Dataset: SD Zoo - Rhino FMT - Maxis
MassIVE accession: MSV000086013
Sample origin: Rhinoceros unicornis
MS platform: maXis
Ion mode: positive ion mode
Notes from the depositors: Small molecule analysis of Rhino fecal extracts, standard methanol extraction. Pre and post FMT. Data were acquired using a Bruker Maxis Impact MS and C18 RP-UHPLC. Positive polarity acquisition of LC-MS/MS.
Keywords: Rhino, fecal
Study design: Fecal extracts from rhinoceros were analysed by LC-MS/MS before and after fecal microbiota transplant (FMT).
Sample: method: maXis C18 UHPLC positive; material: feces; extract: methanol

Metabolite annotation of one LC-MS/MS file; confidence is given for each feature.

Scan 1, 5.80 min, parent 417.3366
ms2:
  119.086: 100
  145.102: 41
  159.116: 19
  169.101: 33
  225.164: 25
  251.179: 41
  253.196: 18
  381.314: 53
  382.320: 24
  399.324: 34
Ion formula C27H45O3+; adduct and structure open. Likely class: Steroids and steroid derivatives.
Peak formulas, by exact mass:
- 119.086 C9H11+
- 145.102 C11H13+
- 169.101 C13H13+
- 225.164 C17H21+

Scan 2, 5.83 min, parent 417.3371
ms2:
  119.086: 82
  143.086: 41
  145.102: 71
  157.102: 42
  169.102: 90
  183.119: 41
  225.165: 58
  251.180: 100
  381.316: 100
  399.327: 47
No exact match. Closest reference: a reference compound, CC(CCCC(C)C1CCC2C3C(O)CC4CC(O)C(O)CC4(C)C3CC(O)C12C)C(=O)O ([M+H-2H2O]+ 431.3156), shifted by -13.9793 (+H2 -O). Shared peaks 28, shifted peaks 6. That gives C27H45O3+. Treat the relationship as a lead only.
Peak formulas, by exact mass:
- 119.086 C9H11+
- 143.086 C11H11+
- 145.102 C11H13+
- 157.102 C12H13+
- 169.102 C13H13+
- 183.119 C14H15+
- 225.165 C17H21+
- 381.316 C27H41O+
- 399.327 C27H43O2+

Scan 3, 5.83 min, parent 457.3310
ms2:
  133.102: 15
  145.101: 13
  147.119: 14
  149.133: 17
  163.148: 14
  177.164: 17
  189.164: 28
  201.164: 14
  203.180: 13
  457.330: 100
Level 3: related to the [M+H]+ ion of 3-Hydroxy-11-ursen-28,13-olide, CC1CCC23CCC4(C)C5(C)CCC6C(C)(C)C(O)CCC6(C)C5C=CC4(OC2=O)C3C1C, with +O -CH2 (+1.9793 Da). 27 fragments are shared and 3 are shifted. Formula C29H44O4, [M+H]+. Treat the relationship as a lead only.
Peak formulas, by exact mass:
- 133.102 C10H13+
- 145.101 C11H13+
- 149.133 C11H17+
- 163.148 C12H19+
- 177.164 C13H21+
- 189.164 C14H21+
- 201.164 C15H21+
- 203.180 C15H23+
- 457.330 C29H45O4+ (precursor)

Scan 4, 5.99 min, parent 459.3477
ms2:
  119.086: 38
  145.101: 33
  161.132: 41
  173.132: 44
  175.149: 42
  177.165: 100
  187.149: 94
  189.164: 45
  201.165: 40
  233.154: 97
C29H47O4+; most likely C29H46O4 as [M+H]+. No structure assigned. Likely class: Prenol lipids.
Peak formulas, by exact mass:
- 119.086 C9H11+
- 145.101 C11H13+
- 161.132 C12H17+
- 173.132 C13H17+
- 175.149 C13H19+
- 177.165 C13H21+
- 187.149 C14H19+
- 189.164 C14H21+
- 201.165 C15H21+
- 233.154 C15H21O2+

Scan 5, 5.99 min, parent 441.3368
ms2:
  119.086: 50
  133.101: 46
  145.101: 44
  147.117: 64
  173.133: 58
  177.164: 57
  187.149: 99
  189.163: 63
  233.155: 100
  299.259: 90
Ion formula C29H45O3+; adduct and structure open.
Peak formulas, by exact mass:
- 119.086 C9H11+
- 133.101 C10H13+
- 145.101 C11H13+
- 147.117 C11H15+
- 173.133 C13H17+
- 177.164 C13H21+
- 187.149 C14H19+
- 233.155 C15H21O2+
- 299.259 C18H35O3+

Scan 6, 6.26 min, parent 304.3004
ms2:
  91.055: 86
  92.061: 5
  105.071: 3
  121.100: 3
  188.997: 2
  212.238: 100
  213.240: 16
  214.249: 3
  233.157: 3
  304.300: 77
[M]+ of C21H38N: Benzododecinium, CCCCCCCCCCCC[N+](C)(C)Cc1ccccc1, or an isomer much like it. Likely class: Benzene and substituted derivatives.
Peak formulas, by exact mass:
- 91.055 C7H7+
- 212.238 C14H30N+
- 304.300 C21H38N+ (precursor)
Structure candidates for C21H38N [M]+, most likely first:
- Benzododecinium, CCCCCCCCCCCC[N+](C)(C)Cc1ccccc1 (96%)
- something else (4%)

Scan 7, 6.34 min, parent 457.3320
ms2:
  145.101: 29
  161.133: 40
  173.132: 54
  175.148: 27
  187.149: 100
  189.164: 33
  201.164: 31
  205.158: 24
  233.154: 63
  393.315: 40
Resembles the [M+H]+ spectrum of Maslinic acid (CC1(C)CCC2(C(=O)O)CCC3(C)C(=CCC4C5(C)CC(O)C(O)C(C)(C)C5CCC43C)C2C1, m/z 473.3625); the precursor differs by -CH4. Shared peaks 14, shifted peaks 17. Likely C29H44O4, observed as [M+H]+. The formula is firmer than the structure.
Peak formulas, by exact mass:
- 145.101 C11H13+
- 161.133 C12H17+
- 173.132 C13H17+
- 175.148 C13H19+
- 187.149 C14H19+
- 189.164 C14H21+
- 201.164 C15H21+
- 205.158 C14H21O+
- 233.154 C15H21O2+
- 393.315 C28H41O+

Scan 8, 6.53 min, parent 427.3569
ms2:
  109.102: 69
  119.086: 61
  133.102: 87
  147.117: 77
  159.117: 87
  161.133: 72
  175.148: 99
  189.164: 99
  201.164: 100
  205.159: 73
Ion formula C29H47O2+; adduct and structure open.
Peak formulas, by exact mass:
- 109.102 C8H13+
- 119.086 C9H11+
- 133.102 C10H13+
- 147.117 C11H15+
- 159.117 C12H15+
- 161.133 C12H17+
- 175.148 C13H19+
- 189.164 C14H21+
- 201.164 C15H21+
- 205.159 C14H21O+

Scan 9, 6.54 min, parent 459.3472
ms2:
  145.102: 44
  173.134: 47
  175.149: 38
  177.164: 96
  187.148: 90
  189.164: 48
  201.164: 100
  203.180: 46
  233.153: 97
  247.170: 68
C29H47O4+; most likely C29H46O4 as [M+H]+. No structure assigned. Likely class: Prenol lipids.
Peak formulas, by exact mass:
- 145.102 C11H13+
- 173.134 C13H17+
- 175.149 C13H19+
- 177.164 C13H21+
- 187.148 C14H19+
- 189.164 C14H21+
- 201.164 C15H21+
- 203.180 C15H23+
- 233.153 C15H21O2+
- 247.170 C16H23O2+

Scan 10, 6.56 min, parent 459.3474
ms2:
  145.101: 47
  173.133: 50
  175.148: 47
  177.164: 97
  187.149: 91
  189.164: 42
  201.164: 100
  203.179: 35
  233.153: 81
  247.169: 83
C29H47O4+; most likely C29H46O4 as [M+H]+. No structure assigned. Likely class: Prenol lipids.
Peak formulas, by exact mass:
- 145.101 C11H13+
- 173.133 C13H17+
- 175.148 C13H19+
- 177.164 C13H21+
- 187.149 C14H19+
- 189.164 C14H21+
- 201.164 C15H21+
- 203.179 C15H23+
- 233.153 C15H21O2+
- 247.169 C16H23O2+

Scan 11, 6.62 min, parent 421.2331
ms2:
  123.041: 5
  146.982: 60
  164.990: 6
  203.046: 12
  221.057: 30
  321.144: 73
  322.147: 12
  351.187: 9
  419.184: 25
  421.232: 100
C18H39NaO7P+; most likely C18H39O7P as [M+Na]+. No structure assigned. Likely class: Organic phosphoric acids and derivatives.
Peak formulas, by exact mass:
- 146.982 C2H5NaO4P+
- 203.046 C6H13NaO4P+
- 321.144 C12H27NaO6P+
- 421.232 C18H39NaO7P+ (precursor)
Structure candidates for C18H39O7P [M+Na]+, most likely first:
- Tri(butoxyethyl)phosphate, CCCCOCCOP(=O)(OCCOCCCC)OCCOCCCC (16%)
- something else (84%)

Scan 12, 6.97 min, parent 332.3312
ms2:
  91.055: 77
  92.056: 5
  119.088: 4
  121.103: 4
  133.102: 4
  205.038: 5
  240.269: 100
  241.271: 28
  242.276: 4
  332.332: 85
[M]+ of C23H42N: Benzyl-dimethyl-tetradecylammonium, CCCCCCCCCCCCCC[N+](C)(C)Cc1ccccc1, or an isomer much like it. Likely class: Benzene and substituted derivatives.
Peak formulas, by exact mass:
- 91.055 C7H7+
- 133.102 C10H13+
- 240.269 C16H34N+
- 332.332 C23H42N+ (precursor)
Structure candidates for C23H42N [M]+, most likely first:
- Benzyl-dimethyl-tetradecylammonium, CCCCCCCCCCCCCC[N+](C)(C)Cc1ccccc1 (96%)
- something else (4%)

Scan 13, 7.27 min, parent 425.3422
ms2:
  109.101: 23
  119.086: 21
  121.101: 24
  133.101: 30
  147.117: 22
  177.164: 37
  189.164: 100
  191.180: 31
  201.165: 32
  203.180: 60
Ion formula C29H45O2+; adduct and structure open. Likely class: Prenol lipids.
Peak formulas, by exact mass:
- 109.101 C8H13+
- 119.086 C9H11+
- 121.101 C9H13+
- 133.101 C10H13+
- 147.117 C11H15+
- 177.164 C13H21+
- 189.164 C14H21+
- 191.180 C14H23+
- 201.165 C15H21+
- 203.180 C15H23+

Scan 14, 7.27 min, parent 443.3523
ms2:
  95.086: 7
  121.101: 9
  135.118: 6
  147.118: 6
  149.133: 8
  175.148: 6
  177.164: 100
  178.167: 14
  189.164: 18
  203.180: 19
C29H47O3+; most likely C29H46O3 as [M+H]+. No structure assigned. Likely class: Prenol lipids.
Peak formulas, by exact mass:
- 95.086 C7H11+
- 121.101 C9H13+
- 135.118 C10H15+
- 147.118 C11H15+
- 149.133 C11H17+
- 175.148 C13H19+
- 177.164 C13H21+
- 189.164 C14H21+
- 203.180 C15H23+

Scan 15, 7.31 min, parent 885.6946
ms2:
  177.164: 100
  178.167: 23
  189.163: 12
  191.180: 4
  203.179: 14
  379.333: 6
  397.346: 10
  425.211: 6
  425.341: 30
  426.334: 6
Ion formula C58H93O6+; adduct and structure open.
Peak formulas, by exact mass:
- 177.164 C13H21+
- 191.180 C14H23+
- 203.179 C15H23+
- 397.346 C28H45O+
- 425.211 C29H29O3+
- 425.341 C29H45O2+

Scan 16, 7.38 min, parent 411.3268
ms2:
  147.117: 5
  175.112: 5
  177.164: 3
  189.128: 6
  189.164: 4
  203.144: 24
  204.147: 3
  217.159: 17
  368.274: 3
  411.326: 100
Ion formula C28H43O2+; adduct and structure open.
Peak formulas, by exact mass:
- 147.117 C11H15+
- 175.112 C12H15O+
- 177.164 C13H21+
- 189.128 C13H17O+
- 189.164 C14H21+
- 203.144 C14H19O+
- 217.159 C15H21O+
- 368.274 C25H36O2+•
- 411.326 C28H43O2+ (precursor)

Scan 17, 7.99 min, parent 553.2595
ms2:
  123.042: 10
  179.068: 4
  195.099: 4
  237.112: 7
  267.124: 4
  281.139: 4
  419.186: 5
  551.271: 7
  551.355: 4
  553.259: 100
No annotation.

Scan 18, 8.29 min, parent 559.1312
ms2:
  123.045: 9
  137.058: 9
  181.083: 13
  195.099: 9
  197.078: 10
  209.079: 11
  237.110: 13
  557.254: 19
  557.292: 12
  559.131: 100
Unassigned.

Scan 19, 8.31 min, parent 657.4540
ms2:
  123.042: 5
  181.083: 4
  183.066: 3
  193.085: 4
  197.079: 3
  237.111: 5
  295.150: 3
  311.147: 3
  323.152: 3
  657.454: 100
Not annotated.

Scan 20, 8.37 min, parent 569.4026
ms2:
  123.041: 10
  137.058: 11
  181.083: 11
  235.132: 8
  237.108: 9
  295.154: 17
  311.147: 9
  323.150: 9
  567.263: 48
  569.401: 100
Not annotated.
